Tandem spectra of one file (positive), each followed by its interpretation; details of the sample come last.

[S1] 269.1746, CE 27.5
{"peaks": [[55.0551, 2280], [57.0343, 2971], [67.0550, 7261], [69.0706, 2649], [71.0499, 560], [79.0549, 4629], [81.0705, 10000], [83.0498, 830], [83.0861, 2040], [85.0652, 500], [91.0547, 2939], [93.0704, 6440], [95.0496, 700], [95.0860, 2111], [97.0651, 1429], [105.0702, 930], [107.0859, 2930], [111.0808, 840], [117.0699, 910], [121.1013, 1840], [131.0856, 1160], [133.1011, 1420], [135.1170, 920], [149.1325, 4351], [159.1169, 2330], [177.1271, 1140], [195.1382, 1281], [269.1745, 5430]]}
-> Composition C15H25O4+; not identified further. (p = 1.00).

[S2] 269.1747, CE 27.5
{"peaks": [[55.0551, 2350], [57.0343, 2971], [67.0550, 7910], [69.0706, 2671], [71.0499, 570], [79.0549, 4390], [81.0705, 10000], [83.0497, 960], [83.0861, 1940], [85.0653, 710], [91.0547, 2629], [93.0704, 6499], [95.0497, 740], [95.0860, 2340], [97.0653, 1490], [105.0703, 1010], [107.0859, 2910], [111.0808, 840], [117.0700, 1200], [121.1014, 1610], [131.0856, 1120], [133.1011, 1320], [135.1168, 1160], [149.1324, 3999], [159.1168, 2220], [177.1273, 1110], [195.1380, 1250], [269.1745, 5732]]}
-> Composition C15H25O4+; not identified further. (p = 1.00).

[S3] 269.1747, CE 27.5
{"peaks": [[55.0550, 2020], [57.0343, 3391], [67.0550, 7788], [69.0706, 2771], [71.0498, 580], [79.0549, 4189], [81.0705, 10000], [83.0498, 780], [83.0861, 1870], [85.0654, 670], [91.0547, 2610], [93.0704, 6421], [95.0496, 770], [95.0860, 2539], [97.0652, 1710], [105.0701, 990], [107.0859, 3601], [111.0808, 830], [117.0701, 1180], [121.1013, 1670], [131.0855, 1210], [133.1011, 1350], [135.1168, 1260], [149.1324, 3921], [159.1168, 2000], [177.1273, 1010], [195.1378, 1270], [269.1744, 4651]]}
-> Composition C15H25O4+; not identified further. (p = 1.00).

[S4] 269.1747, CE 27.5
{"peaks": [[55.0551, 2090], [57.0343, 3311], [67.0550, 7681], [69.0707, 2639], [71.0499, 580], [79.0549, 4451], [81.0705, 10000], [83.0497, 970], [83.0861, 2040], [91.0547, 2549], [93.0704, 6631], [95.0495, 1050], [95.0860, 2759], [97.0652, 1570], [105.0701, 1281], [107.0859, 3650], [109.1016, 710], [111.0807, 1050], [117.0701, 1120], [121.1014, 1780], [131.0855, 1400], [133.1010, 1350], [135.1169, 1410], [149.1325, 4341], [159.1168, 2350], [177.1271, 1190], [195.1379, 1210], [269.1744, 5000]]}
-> Composition C15H25O4+; not identified further. (p = 1.00).

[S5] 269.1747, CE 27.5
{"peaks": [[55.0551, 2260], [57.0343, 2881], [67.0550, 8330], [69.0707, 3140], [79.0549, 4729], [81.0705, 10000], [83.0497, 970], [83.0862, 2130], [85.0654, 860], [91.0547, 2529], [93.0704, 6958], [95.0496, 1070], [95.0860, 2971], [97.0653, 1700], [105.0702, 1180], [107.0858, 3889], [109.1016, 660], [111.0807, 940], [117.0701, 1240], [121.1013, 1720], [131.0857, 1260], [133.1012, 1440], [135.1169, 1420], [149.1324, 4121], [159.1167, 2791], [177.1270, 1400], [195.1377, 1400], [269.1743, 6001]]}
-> Composition C15H25O4+; not identified further. (p = 1.00).

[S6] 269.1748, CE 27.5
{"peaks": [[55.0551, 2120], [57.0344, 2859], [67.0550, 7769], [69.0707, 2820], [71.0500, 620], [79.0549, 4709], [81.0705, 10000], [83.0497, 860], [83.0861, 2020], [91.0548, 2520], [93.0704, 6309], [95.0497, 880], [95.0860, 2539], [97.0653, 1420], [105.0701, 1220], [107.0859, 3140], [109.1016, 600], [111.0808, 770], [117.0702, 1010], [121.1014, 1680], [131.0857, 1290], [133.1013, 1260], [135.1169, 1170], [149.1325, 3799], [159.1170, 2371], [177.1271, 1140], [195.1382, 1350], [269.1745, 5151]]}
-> Composition C15H25O4+; not identified further. (p = 1.00).

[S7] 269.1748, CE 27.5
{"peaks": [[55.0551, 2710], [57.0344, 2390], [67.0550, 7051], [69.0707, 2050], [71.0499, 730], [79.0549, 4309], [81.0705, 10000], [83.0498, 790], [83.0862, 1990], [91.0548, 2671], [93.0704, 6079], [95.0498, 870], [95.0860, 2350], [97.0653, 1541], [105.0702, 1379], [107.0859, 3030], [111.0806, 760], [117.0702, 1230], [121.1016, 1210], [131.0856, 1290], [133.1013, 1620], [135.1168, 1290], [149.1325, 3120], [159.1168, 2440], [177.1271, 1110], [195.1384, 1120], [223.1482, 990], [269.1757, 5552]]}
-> Composition C15H25O4+; not identified further. (p = 1.00).

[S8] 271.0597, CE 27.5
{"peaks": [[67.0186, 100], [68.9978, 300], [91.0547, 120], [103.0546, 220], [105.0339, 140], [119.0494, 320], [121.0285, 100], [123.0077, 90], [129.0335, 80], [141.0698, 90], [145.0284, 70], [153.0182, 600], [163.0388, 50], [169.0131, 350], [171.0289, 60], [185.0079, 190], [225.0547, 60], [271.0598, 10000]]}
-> Composition C15H11O5+; not identified further. Likely class: Flavonoids. (p = 1.00).

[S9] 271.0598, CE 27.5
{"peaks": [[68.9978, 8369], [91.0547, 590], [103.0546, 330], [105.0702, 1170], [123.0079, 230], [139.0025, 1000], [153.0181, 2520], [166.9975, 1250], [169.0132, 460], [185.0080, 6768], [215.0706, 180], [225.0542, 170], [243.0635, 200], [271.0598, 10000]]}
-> Composition C15H11O5+; not identified further. (p = 1.00).

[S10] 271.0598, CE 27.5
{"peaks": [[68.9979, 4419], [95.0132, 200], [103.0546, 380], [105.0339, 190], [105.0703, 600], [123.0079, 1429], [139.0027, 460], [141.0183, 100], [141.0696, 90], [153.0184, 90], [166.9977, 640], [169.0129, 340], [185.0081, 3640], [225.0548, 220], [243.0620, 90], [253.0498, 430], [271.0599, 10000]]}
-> Composition C15H11O5+; not identified further. (p = 1.00).

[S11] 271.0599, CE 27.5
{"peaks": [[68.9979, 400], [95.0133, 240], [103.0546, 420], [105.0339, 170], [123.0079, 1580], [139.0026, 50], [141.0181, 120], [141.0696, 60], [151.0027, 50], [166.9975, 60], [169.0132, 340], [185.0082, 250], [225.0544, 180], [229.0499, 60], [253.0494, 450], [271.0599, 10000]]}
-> Composition C15H11O5+; not identified further. Likely class: Flavonoids. (p = 1.00).

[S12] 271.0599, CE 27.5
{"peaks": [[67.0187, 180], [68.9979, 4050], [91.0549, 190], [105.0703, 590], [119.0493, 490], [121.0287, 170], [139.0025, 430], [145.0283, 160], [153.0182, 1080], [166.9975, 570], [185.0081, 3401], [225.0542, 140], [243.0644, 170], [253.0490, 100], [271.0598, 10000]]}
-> Composition C15H11O5+; not identified further. (p = 1.00).

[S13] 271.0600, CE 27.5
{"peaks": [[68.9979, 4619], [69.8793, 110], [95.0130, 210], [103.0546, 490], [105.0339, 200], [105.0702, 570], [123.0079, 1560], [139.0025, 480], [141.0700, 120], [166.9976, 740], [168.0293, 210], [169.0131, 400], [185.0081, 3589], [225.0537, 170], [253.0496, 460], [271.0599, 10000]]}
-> Composition C15H11O5+; not identified further. (p = 1.00).

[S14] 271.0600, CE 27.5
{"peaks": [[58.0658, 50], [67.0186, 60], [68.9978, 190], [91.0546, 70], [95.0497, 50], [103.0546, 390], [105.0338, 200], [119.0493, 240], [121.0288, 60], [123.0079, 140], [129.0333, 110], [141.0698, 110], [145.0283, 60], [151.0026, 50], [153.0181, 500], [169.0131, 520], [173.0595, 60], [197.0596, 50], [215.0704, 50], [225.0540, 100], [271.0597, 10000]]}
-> Composition C15H11O5+; not identified further. Likely class: Flavonoids. (p = 1.00).

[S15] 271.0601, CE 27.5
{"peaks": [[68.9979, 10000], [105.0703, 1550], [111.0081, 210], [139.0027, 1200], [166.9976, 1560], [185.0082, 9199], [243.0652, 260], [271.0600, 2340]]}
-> Composition C15H11O5+; not identified further. (p = 1.00).

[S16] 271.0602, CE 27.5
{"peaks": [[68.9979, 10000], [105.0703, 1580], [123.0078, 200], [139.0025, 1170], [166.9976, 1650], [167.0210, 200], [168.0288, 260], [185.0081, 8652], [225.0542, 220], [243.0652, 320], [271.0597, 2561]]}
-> Composition C15H11O5+; not identified further. (p = 1.00).

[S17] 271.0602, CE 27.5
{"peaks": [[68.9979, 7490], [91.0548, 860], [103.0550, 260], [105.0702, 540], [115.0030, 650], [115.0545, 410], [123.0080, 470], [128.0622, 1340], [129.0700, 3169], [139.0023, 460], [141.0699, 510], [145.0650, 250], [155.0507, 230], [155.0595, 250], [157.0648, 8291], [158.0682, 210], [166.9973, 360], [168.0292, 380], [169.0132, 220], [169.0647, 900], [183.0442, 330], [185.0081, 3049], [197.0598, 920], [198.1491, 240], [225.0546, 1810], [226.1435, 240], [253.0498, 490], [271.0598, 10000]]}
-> Composition C15H11O5+; not identified further. (p = 1.00).

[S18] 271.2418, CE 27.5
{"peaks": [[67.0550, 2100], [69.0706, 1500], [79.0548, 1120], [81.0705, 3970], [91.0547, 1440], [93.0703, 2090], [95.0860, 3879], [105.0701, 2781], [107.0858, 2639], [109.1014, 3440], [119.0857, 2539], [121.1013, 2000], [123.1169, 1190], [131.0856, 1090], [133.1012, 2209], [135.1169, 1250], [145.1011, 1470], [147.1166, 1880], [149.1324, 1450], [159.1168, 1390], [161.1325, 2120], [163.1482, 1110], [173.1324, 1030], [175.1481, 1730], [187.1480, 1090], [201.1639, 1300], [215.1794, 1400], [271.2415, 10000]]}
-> Composition C20H31+; not identified further. (p = 1.00).

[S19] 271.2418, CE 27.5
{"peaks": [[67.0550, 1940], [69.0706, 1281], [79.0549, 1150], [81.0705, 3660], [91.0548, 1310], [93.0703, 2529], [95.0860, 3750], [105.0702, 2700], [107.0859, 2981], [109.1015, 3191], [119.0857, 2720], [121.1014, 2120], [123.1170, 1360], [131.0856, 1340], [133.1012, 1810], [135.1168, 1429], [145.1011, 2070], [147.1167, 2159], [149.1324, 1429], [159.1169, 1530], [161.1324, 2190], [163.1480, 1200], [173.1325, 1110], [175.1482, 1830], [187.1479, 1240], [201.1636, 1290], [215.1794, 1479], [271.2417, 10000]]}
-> Composition C20H31+; not identified further. (p = 1.00).

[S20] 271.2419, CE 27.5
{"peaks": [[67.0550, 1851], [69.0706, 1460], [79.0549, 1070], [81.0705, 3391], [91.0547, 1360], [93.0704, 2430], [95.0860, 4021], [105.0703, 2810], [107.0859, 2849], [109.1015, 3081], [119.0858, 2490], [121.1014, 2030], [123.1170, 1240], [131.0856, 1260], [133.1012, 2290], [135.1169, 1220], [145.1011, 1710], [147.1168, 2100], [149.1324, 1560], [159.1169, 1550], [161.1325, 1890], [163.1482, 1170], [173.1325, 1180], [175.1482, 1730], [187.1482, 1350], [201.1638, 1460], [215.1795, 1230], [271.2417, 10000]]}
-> Composition C20H31+; not identified further. (p = 1.00).

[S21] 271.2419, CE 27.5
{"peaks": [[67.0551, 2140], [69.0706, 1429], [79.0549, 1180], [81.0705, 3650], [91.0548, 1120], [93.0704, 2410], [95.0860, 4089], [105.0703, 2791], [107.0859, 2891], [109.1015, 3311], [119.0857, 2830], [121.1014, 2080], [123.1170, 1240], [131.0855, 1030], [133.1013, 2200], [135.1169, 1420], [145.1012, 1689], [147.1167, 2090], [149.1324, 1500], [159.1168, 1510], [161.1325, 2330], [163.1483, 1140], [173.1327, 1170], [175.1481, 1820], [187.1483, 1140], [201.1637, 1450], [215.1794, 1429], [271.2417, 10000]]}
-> Composition C20H31+; not identified further. (p = 1.00).

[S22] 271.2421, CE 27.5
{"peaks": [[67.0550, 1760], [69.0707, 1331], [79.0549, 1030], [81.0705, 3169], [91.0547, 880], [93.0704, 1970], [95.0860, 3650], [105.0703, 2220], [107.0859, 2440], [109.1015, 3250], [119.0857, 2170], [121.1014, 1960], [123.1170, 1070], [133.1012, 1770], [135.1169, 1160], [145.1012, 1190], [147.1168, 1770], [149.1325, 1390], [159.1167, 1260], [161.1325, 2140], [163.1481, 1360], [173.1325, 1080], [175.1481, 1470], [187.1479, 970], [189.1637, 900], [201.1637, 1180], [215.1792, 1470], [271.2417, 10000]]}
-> Composition C20H31+; not identified further. (p = 1.00).

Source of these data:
Source given for the study: Scutellaria barbata
Instrument: Q Exactive
Title: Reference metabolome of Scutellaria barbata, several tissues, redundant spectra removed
